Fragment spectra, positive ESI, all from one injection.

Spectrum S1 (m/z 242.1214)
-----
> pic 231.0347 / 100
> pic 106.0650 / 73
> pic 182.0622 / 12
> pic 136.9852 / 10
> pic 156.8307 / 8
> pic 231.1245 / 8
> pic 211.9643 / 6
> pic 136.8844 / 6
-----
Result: No annotation. Retention time: 528 s.

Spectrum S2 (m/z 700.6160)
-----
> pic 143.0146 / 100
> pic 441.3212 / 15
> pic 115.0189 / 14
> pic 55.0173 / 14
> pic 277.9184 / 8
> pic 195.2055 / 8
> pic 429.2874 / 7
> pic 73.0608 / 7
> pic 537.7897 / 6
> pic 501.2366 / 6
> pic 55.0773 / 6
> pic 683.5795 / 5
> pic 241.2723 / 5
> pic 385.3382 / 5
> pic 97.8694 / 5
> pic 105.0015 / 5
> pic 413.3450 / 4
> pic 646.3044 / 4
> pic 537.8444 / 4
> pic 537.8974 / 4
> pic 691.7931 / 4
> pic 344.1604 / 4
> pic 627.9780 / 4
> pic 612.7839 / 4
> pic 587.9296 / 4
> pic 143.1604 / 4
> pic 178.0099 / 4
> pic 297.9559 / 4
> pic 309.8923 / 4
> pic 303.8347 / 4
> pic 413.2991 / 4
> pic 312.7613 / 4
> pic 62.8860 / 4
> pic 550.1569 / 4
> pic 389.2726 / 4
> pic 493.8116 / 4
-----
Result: No annotation. Retention time: 589 s.

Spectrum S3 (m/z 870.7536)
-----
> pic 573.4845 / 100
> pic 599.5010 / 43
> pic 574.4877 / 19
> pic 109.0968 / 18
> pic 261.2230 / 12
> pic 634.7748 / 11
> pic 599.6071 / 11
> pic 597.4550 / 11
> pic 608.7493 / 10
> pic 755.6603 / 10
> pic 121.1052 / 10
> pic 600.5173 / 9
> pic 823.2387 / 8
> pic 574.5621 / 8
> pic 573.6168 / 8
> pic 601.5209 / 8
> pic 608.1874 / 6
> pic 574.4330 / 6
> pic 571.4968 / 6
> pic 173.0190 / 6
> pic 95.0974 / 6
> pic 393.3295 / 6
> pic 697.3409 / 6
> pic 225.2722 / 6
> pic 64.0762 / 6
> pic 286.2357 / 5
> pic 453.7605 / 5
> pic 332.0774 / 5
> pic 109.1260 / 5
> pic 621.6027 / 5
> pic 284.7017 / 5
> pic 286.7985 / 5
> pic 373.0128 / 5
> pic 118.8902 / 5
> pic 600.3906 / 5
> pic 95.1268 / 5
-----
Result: Assigned ions: 600.5173 C35H70NO6+, 599.6071 C42H79O+, 599.5010 C39H67O4+, 573.4845 C37H65O4+. [M+NH4]+ of TG 52:5, C55H96O6 (rule-based lipid annotation). Sum composition; the individual chains are not resolved. Retention time: 592 s.

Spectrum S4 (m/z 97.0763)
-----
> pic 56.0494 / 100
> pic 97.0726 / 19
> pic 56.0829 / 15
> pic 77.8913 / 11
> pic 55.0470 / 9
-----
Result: Ion formula C5H9N2+; adduct and structure open. (p = 0.96). Retention time: 594 s.

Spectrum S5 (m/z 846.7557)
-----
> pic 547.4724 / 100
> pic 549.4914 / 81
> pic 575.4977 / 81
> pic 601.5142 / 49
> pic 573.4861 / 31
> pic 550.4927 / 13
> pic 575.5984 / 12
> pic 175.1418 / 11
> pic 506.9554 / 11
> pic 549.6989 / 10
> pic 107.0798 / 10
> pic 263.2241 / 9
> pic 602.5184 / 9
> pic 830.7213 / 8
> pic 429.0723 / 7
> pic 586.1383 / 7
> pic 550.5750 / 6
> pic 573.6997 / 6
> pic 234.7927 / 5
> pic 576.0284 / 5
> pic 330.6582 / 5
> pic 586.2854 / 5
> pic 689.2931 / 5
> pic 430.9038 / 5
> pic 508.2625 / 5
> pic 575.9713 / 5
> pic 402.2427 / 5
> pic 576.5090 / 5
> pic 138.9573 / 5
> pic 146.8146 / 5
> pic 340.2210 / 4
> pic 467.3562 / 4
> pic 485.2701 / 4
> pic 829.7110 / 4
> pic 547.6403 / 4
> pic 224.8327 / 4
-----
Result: Peaks explained: 830.7213 C52H96NO6+, 601.5142 C39H69O4+, 573.4861 C37H65O4+, 547.4724 C35H63O4+. [M+NH4]+ of TG 50:3, C53H96O6 (rule-based lipid annotation). Only the total of carbons and double bonds is known. Retention time: 611 s.

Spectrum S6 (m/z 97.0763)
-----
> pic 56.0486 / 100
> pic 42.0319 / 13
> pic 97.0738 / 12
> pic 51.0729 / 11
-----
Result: Ion formula C5H9N2+; adduct and structure open. (p = 0.94). Retention time: 617 s.

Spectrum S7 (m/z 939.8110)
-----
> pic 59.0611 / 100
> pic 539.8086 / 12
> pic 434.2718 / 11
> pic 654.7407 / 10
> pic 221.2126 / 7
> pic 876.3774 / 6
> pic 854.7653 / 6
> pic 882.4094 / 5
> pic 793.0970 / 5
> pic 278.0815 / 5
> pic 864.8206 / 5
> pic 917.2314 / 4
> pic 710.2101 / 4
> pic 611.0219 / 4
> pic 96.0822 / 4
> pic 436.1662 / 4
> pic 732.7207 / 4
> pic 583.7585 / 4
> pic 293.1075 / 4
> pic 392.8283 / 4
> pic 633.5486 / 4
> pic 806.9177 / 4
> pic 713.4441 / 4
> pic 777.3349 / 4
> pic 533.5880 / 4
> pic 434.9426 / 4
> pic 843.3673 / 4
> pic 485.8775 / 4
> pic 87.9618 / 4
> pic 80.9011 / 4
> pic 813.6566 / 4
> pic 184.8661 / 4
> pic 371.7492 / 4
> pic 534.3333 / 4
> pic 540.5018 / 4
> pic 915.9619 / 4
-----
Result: Ion formula C59H107N2O6+; adduct and structure open. This ion alone may not settle the call. (p = 0.96). Retention time: 620 s.

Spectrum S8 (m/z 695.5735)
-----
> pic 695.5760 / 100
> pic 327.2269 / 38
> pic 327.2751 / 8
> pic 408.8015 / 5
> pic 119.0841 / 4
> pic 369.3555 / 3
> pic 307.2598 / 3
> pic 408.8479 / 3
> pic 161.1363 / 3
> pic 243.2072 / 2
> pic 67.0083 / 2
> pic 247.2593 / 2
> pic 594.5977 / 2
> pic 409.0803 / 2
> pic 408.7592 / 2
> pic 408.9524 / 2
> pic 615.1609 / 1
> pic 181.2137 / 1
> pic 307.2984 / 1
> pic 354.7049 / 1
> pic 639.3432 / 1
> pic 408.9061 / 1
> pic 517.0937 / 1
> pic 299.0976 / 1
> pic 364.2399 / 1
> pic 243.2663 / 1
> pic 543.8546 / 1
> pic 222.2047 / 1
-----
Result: Unknown. Retention time: 625 s.

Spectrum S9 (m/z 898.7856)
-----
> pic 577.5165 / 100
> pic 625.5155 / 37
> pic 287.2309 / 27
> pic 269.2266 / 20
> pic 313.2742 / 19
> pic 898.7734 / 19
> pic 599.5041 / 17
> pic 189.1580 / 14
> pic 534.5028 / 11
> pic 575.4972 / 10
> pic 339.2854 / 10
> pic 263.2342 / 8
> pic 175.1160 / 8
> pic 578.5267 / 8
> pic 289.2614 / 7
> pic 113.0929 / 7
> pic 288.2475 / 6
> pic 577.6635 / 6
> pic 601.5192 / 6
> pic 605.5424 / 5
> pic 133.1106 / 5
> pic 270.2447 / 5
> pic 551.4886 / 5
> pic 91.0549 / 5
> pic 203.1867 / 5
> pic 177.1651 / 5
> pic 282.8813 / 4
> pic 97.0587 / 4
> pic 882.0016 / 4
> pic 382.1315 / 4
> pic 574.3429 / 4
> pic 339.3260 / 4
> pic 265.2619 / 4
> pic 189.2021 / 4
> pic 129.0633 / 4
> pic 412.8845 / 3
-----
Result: Lipid: TG 54:5 (C57H100O6, [M+NH4]+). Retention time: 631 s.

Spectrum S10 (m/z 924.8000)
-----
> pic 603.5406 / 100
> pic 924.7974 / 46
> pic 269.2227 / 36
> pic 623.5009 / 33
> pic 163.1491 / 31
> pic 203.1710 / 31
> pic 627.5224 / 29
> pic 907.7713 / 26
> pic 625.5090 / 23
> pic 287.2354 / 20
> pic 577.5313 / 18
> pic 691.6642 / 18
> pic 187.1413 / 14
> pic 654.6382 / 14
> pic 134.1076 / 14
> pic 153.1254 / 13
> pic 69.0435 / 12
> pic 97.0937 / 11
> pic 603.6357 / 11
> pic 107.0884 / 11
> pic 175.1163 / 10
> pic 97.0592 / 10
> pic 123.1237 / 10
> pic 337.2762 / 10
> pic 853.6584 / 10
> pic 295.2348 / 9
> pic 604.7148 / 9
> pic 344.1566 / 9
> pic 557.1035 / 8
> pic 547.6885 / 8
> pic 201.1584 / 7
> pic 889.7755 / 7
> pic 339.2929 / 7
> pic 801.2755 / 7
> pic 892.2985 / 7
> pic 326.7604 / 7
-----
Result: Fragments: 907.7713 C59H103O6+, 654.6382 C41H84NO4+, 623.5009 C41H67O4+, 577.5313 C41H69O+, 287.2354 C20H31O+. Ion formula C59H106NO6+; adduct and structure open. Likely class: Glycerolipids. (p = 1.00). Retention time: 637 s.

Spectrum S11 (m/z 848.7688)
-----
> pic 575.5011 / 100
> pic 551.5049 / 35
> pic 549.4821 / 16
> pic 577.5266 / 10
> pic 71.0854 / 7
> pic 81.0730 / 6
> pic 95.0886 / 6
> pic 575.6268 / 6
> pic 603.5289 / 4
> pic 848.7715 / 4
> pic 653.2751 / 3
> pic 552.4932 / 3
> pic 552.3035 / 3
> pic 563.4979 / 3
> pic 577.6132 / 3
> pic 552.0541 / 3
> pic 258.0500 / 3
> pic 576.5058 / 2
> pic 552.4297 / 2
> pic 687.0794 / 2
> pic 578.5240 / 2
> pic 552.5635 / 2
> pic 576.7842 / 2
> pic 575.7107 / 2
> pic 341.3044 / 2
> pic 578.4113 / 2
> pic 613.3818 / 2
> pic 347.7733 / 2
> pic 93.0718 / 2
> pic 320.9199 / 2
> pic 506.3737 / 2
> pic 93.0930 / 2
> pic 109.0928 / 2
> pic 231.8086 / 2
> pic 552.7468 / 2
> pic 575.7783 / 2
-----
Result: Assigned ions: 575.5011 C37H67O4+, 71.0854 C5H11+. [M+NH4]+ of TG 50:2, C53H98O6 (rule-based lipid annotation). Sum composition; the individual chains are not resolved. Retention time: 641 s.

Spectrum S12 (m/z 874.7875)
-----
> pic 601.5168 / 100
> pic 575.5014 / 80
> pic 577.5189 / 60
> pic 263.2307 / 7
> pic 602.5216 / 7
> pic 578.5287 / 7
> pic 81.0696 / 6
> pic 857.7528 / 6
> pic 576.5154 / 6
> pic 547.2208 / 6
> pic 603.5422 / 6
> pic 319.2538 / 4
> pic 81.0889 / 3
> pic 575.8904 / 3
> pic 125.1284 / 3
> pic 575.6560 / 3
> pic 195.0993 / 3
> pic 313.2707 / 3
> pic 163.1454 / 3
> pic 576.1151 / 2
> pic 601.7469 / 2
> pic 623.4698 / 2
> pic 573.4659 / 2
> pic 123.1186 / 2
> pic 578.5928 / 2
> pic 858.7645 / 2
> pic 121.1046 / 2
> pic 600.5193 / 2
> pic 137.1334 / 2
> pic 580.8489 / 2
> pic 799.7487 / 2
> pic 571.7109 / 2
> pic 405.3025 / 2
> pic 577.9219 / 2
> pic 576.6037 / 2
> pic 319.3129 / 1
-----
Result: Peaks explained: 601.5168 C39H69O4+, 575.5014 C37H67O4+. Lipid: TG 52:3 (C55H100O6, [M+NH4]+). Retention time: 643 s.

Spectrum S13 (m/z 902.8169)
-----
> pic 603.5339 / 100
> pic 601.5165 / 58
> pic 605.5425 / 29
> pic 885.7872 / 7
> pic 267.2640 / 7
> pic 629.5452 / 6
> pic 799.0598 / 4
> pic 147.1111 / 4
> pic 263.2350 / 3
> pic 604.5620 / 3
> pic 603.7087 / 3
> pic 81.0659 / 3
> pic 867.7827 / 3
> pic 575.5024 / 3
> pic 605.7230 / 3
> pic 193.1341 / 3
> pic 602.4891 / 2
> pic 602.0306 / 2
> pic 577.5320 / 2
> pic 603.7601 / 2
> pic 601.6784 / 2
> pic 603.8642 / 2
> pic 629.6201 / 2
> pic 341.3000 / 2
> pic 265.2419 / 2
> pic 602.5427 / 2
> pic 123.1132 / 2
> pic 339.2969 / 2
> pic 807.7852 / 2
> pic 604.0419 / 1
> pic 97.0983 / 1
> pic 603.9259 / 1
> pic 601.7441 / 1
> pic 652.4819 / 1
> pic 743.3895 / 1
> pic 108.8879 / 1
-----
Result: Main product ions: 603.5339 C39H71O4+, 601.5165 C39H69O4+. [M+NH4]+ of TG 54:3, C57H104O6 (rule-based lipid annotation). Sum composition; the individual chains are not resolved. Retention time: 666 s.

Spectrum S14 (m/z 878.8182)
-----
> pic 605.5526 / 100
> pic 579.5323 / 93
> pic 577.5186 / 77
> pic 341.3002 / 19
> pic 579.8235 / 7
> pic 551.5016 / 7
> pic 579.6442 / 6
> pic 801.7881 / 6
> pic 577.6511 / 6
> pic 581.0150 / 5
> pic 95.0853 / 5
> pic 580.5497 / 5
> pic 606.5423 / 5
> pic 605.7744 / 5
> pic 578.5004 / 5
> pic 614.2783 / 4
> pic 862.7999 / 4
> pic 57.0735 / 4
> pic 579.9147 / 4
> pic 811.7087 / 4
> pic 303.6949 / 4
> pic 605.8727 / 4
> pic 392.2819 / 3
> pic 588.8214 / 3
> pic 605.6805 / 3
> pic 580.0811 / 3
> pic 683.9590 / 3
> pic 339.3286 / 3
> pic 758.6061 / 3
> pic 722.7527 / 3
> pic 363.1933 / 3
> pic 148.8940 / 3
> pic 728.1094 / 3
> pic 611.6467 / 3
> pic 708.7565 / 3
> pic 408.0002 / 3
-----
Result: Level 3: TG 52:1 | C55H104O6 | [M+NH4]+. Retention time: 682 s.

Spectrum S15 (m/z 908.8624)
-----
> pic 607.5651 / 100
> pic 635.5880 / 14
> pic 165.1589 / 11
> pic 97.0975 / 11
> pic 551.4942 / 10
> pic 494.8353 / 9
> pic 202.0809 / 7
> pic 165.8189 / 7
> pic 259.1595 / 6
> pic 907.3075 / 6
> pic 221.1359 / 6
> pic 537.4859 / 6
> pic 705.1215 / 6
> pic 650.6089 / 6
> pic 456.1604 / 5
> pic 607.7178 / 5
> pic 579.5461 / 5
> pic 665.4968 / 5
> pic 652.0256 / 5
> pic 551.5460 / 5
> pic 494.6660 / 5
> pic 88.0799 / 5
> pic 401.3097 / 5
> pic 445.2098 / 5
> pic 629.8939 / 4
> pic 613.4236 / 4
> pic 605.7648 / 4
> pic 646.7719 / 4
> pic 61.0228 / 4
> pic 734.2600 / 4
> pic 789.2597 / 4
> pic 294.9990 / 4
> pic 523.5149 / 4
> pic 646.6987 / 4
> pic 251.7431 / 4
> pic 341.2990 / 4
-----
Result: Peaks explained: 650.6089 C41H80NO4+, 607.5651 C39H75O4+, 537.4859 C34H65O4+. Lipid: TG 54:0 (C57H110O6, [M+NH4]+). Only the total of carbons and double bonds is known. Retention time: 717 s.

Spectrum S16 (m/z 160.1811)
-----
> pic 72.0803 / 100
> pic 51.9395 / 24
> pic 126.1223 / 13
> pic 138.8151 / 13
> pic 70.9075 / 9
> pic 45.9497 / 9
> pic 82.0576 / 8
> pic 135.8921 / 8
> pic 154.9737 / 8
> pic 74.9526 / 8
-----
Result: Ion formula C8H22N3+; adduct and structure open. Likely class: Organonitrogen compounds. (p = 0.97). Retention time: 760 s.

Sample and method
Preparation in this study: Urine frozen at -80 C; analysed by Q-TOF LC-MS/MS in positive mode; pooled group samples injected at two volumes.
Method: Q-TOF LC-MS/MS positive mode
Run type: pooled QC
Study: Metabolomics Workbench ST000329 - GNPS - Minimal change disease and focal segmental sclerosis in urine
Keywords: Metabolomics Workbench, ST000329, Metabolomics
